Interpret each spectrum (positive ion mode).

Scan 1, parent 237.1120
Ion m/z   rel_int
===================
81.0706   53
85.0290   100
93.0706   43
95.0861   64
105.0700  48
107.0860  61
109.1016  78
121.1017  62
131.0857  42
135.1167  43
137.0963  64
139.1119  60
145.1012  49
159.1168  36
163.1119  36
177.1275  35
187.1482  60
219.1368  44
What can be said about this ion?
Composition C13H17O4+; not identified further. Observed at 626 s.
Annotated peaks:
  81.0706 = C6H9+
  85.0290 = C4H5O2+
  93.0706 = C7H9+
  95.0861 = C7H11+
  105.0700 = C8H9+
  107.0860 = C8H11+
  109.1016 = C8H13+
  121.1017 = C9H13+
  131.0857 = C10H11+
  135.1167 = C10H15+
  137.0963 = C9H13O+
  139.1119 = C9H15O+
  145.1012 = C11H13+
  159.1168 = C12H15+
  163.1119 = C11H15O+

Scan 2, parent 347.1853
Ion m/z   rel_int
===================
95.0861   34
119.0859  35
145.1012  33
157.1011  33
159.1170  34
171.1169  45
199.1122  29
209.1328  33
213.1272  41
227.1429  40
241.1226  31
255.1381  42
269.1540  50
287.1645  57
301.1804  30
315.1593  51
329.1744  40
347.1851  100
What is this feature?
Composition C20H27O5+; not identified further. Observed at 589 s.
Annotated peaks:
  95.0861 = C7H11+
  119.0859 = C9H11+
  145.1012 = C11H13+
  159.1170 = C12H15+
  171.1169 = C13H15+
  199.1122 = C14H15O+
  209.1328 = C16H17+
  213.1272 = C15H17O+
  227.1429 = C16H19O+
  241.1226 = C16H17O2+
  255.1381 = C17H19O2+
  269.1540 = C18H21O2+
  287.1645 = C18H23O3+
  301.1804 = C19H25O3+
  315.1593 = C19H23O4+
  347.1851 = precursor

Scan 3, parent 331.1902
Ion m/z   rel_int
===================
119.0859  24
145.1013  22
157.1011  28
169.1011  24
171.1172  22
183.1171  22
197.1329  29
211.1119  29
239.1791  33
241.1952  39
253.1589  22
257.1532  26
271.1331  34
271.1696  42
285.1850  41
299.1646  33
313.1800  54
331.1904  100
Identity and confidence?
Composition C20H27O4+; not identified further. Observed at 594 s.
Annotated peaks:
  119.0859 = C9H11+
  145.1013 = C11H13+
  169.1011 = C13H13+
  171.1172 = C13H15+
  183.1171 = C14H15+
  197.1329 = C15H17+
  211.1119 = C15H15O+
  241.1952 = C18H25+
  253.1589 = C18H21O+
  271.1331 = C17H19O3+
  271.1696 = C18H23O2+
  285.1850 = C19H25O2+
  299.1646 = C19H23O3+
  313.1800 = C20H25O3+
  331.1904 = precursor

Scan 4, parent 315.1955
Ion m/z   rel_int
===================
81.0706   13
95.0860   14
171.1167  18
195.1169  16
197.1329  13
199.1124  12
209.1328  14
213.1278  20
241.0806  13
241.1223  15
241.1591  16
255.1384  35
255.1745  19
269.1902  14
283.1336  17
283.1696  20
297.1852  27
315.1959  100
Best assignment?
Composition C20H27O3+; not identified further. Observed at 606 s.
Annotated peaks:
  81.0706 = C6H9+
  95.0860 = C7H11+
  171.1167 = C13H15+
  195.1169 = C15H15+
  197.1329 = C15H17+
  199.1124 = C14H15O+
  209.1328 = C16H17+
  213.1278 = C15H17O+
  241.1223 = C16H17O2+
  241.1591 = C17H21O+
  255.1384 = C17H19O2+
  255.1745 = C18H23O+
  269.1902 = C19H25O+
  283.1696 = C19H23O2+
  297.1852 = C20H25O2+
  315.1959 = precursor

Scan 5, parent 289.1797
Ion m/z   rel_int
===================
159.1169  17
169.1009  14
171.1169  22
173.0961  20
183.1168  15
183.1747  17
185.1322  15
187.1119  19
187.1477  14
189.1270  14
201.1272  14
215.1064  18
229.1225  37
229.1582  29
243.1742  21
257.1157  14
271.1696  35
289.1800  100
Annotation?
Composition C18H25O3+; not identified further. Observed at 586 s.
Annotated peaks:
  159.1169 = C12H15+
  169.1009 = C13H13+
  171.1169 = C13H15+
  183.1168 = C14H15+
  185.1322 = C14H17+
  187.1119 = C13H15O+
  187.1477 = C14H19+
  189.1270 = C13H17O+
  201.1272 = C14H17O+
  215.1064 = C14H15O2+
  229.1225 = C15H17O2+
  243.1742 = C17H23O+
  271.1696 = C18H23O2+
  289.1800 = precursor

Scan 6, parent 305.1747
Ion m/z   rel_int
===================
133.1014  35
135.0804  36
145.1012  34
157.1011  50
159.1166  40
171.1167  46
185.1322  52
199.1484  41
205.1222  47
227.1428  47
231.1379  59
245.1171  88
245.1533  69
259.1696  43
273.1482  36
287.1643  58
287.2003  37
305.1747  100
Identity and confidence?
Composition C18H25O4+; not identified further. Observed at 587 s.
Annotated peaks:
  133.1014 = C10H13+
  135.0804 = C9H11O+
  145.1012 = C11H13+
  159.1166 = C12H15+
  171.1167 = C13H15+
  185.1322 = C14H17+
  199.1484 = C15H19+
  205.1222 = C13H17O2+
  227.1428 = C16H19O+
  231.1379 = C15H19O2+
  245.1171 = C15H17O3+
  245.1533 = C16H21O2+
  259.1696 = C17H23O2+
  287.1643 = C18H23O3+
  305.1747 = precursor

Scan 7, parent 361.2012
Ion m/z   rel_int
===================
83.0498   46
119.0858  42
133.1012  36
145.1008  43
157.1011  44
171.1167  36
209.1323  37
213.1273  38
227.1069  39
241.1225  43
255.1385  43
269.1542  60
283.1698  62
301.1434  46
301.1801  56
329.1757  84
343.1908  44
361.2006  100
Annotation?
Composition C21H29O5+; not identified further. Observed at 587 s.
Annotated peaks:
  83.0498 = C5H7O+
  119.0858 = C9H11+
  133.1012 = C10H13+
  145.1008 = C11H13+
  171.1167 = C13H15+
  209.1323 = C16H17+
  213.1273 = C15H17O+
  227.1069 = C15H15O2+
  241.1225 = C16H17O2+
  255.1385 = C17H19O2+
  269.1542 = C18H21O2+
  283.1698 = C19H23O2+
  301.1434 = C18H21O4+
  301.1801 = C19H25O3+
  329.1757 = C20H25O4+
  343.1908 = C21H27O4+
  361.2006 = precursor

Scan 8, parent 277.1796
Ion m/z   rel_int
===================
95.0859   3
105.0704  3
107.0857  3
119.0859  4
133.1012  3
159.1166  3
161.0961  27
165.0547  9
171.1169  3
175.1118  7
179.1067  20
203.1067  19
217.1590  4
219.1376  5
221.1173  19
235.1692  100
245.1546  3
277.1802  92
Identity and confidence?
Composition C17H25O3+; not identified further. Observed at 627 s.
Annotated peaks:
  161.0961 = C11H13O+
  165.0547 = C9H9O3+
  175.1118 = C12H15O+
  179.1067 = C11H15O2+
  203.1067 = C13H15O2+
  219.1376 = C14H19O2+
  221.1173 = C13H17O3+
  235.1692 = C15H23O2+
  277.1802 = precursor

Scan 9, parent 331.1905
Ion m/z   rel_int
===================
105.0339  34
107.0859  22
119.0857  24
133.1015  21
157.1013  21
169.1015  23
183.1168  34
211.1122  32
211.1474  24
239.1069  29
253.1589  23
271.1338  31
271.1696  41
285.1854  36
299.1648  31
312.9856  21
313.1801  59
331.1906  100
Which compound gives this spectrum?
Composition C20H27O4+; not identified further. Observed at 588 s.
Annotated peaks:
  105.0339 = C7H5O+
  107.0859 = C8H11+
  119.0857 = C9H11+
  133.1015 = C10H13+
  169.1015 = C13H13+
  183.1168 = C14H15+
  211.1122 = C15H15O+
  253.1589 = C18H21O+
  271.1338 = C17H19O3+
  271.1696 = C18H23O2+
  285.1854 = C19H25O2+
  299.1648 = C19H23O3+
  313.1801 = C20H25O3+
  331.1906 = precursor

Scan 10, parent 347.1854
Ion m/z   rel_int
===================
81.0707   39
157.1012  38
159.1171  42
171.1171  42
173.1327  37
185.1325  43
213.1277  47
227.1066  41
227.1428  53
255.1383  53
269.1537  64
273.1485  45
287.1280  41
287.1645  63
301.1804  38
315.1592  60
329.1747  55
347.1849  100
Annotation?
Composition C20H27O5+; not identified further. Observed at 583 s.
Annotated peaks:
  81.0707 = C6H9+
  159.1171 = C12H15+
  171.1171 = C13H15+
  173.1327 = C13H17+
  185.1325 = C14H17+
  213.1277 = C15H17O+
  227.1066 = C15H15O2+
  227.1428 = C16H19O+
  255.1383 = C17H19O2+
  269.1537 = C18H21O2+
  273.1485 = C17H21O3+
  287.1280 = C17H19O4+
  287.1645 = C18H23O3+
  301.1804 = C19H25O3+
  315.1592 = C19H23O4+
  329.1747 = C20H25O4+
  347.1849 = precursor

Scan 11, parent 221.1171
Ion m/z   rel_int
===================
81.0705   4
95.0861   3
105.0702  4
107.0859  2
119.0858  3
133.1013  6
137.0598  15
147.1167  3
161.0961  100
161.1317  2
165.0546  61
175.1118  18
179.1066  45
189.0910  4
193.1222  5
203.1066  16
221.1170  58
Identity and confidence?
Composition C13H17O3+; not identified further. Observed at 625 s.
Annotated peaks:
  81.0705 = C6H9+
  133.1013 = C10H13+
  137.0598 = C8H9O2+
  161.0961 = C11H13O+
  165.0546 = C9H9O3+
  175.1118 = C12H15O+
  179.1066 = C11H15O2+
  193.1222 = C12H17O2+
  203.1066 = C13H15O2+
  221.1170 = precursor

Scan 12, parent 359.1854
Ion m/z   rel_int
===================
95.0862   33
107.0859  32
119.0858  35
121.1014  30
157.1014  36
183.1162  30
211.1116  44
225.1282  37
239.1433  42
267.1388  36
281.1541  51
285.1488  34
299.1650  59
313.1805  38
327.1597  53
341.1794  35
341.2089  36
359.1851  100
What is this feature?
Composition C21H27O5+; not identified further. Observed at 587 s.
Annotated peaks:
  95.0862 = C7H11+
  107.0859 = C8H11+
  119.0858 = C9H11+
  121.1014 = C9H13+
  211.1116 = C15H15O+
  225.1282 = C16H17O+
  239.1433 = C17H19O+
  267.1388 = C18H19O2+
  281.1541 = C19H21O2+
  285.1488 = C18H21O3+
  299.1650 = C19H23O3+
  313.1805 = C20H25O3+
  327.1597 = C20H23O4+
  359.1851 = precursor

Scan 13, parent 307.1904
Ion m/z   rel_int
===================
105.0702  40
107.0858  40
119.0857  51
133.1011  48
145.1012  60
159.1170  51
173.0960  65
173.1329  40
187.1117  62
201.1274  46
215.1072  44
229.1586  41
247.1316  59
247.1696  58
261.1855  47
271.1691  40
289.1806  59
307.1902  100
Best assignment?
Composition C18H27O4+; not identified further. Observed at 594 s.
Annotated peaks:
  105.0702 = C8H9+
  107.0858 = C8H11+
  119.0857 = C9H11+
  133.1011 = C10H13+
  145.1012 = C11H13+
  159.1170 = C12H15+
  173.1329 = C13H17+
  187.1117 = C13H15O+
  201.1274 = C14H17O+
  229.1586 = C16H21O+
  247.1696 = C16H23O2+
  261.1855 = C17H25O2+
  271.1691 = C18H23O2+
  289.1806 = C18H25O3+
  307.1902 = precursor

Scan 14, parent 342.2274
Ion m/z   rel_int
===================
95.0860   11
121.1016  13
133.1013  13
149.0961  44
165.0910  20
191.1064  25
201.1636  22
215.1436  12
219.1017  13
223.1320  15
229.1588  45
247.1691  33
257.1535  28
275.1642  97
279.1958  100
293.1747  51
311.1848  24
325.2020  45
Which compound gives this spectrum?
Composition C18H32NO5+; not identified further. Observed at 600 s.
Annotated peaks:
  95.0860 = C7H11+
  121.1016 = C9H13+
  133.1013 = C10H13+
  149.0961 = C10H13O+
  165.0910 = C10H13O2+
  201.1636 = C15H21+
  215.1436 = C15H19O+
  229.1588 = C16H21O+
  247.1691 = C16H23O2+
  257.1535 = C17H21O2+
  275.1642 = C17H23O3+
  279.1958 = C17H27O3+
  293.1747 = C17H25O4+
  325.2020 = C18H29O5+

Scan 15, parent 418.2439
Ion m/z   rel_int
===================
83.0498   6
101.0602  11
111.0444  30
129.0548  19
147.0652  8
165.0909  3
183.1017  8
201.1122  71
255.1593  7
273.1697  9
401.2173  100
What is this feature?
Composition C20H36NO8+; not identified further. Likely class: Carboxylic acids and derivatives. Observed at 584 s.
Annotated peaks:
  83.0498 = C5H7O+
  101.0602 = C5H9O2+
  111.0444 = C6H7O2+
  129.0548 = C6H9O3+
  147.0652 = C6H11O4+
  183.1017 = C10H15O3+
  201.1122 = C10H17O4+
  255.1593 = C14H23O4+
  273.1697 = C14H25O5+
  401.2173 = C20H33O8+

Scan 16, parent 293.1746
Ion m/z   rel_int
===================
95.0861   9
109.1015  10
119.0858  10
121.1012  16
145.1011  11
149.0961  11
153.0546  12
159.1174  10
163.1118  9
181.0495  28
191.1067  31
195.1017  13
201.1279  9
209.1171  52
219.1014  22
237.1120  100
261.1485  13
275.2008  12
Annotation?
Composition C17H25O4+; not identified further. Observed at 613 s.
Annotated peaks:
  95.0861 = C7H11+
  109.1015 = C8H13+
  119.0858 = C9H11+
  121.1012 = C9H13+
  145.1011 = C11H13+
  149.0961 = C10H13O+
  153.0546 = C8H9O3+
  159.1174 = C12H15+
  163.1118 = C11H15O+
  181.0495 = C9H9O4+
  191.1067 = C12H15O2+
  195.1017 = C11H15O3+
  201.1279 = C14H17O+
  209.1171 = C12H17O3+
  219.1014 = C13H15O3+
  237.1120 = C13H17O4+
  261.1485 = C16H21O3+

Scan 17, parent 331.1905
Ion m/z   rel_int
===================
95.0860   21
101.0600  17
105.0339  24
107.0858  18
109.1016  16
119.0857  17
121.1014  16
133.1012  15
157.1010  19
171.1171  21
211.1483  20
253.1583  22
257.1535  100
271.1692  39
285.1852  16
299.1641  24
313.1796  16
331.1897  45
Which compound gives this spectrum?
Composition C20H27O4+; not identified further. Observed at 615 s.
Annotated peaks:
  95.0860 = C7H11+
  101.0600 = C5H9O2+
  105.0339 = C7H5O+
  107.0858 = C8H11+
  109.1016 = C8H13+
  119.0857 = C9H11+
  121.1014 = C9H13+
  133.1012 = C10H13+
  171.1171 = C13H15+
  211.1483 = C16H19+
  257.1535 = C17H21O2+
  271.1692 = C18H23O2+
  285.1852 = C19H25O2+
  299.1641 = C19H23O3+
  331.1897 = precursor

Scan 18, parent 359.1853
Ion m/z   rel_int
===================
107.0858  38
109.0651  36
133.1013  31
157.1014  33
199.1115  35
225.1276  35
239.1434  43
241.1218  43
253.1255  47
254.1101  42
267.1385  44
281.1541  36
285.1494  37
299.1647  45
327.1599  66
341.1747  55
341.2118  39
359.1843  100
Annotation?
Composition C21H27O5+; not identified further. Observed at 593 s.
Annotated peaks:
  107.0858 = C8H11+
  109.0651 = C7H9O+
  133.1013 = C10H13+
  199.1115 = C14H15O+
  225.1276 = C16H17O+
  239.1434 = C17H19O+
  254.1101 = C20H14+•
  267.1385 = C18H19O2+
  281.1541 = C19H21O2+
  285.1494 = C18H21O3+
  299.1647 = C19H23O3+
  327.1599 = C20H23O4+
  341.1747 = C21H25O4+
  359.1843 = precursor

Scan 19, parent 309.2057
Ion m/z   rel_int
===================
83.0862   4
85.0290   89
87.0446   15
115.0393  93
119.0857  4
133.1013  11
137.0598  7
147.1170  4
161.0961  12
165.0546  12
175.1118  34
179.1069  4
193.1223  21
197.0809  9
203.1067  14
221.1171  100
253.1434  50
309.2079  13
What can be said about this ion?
Composition C18H29O4+; not identified further. Observed at 618 s.
Annotated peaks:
  85.0290 = C4H5O2+
  87.0446 = C4H7O2+
  115.0393 = C5H7O3+
  119.0857 = C9H11+
  133.1013 = C10H13+
  137.0598 = C8H9O2+
  147.1170 = C11H15+
  161.0961 = C11H13O+
  165.0546 = C9H9O3+
  175.1118 = C12H15O+
  179.1069 = C11H15O2+
  193.1223 = C12H17O2+
  197.0809 = C10H13O4+
  221.1171 = C13H17O3+
  253.1434 = C14H21O4+
  309.2079 = precursor

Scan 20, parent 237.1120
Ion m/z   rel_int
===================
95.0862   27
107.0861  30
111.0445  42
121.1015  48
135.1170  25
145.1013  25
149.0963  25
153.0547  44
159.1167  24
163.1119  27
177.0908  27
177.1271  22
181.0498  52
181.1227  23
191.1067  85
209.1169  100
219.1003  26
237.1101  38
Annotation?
Composition C13H17O4+; not identified further. Observed at 610 s.
Annotated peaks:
  95.0862 = C7H11+
  107.0861 = C8H11+
  111.0445 = C6H7O2+
  121.1015 = C9H13+
  135.1170 = C10H15+
  145.1013 = C11H13+
  149.0963 = C10H13O+
  153.0547 = C8H9O3+
  159.1167 = C12H15+
  163.1119 = C11H15O+
  177.0908 = C11H13O2+
  181.0498 = C9H9O4+
  181.1227 = C11H17O2+
  191.1067 = C12H15O2+
  209.1169 = C12H17O3+
  237.1101 = precursor

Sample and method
Source given for the study: environmental samples
Mass spectrometer: Q Exactive
Preparation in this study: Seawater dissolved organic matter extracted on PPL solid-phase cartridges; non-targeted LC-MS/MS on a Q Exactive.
Extract: PPL solid-phase extraction
Material: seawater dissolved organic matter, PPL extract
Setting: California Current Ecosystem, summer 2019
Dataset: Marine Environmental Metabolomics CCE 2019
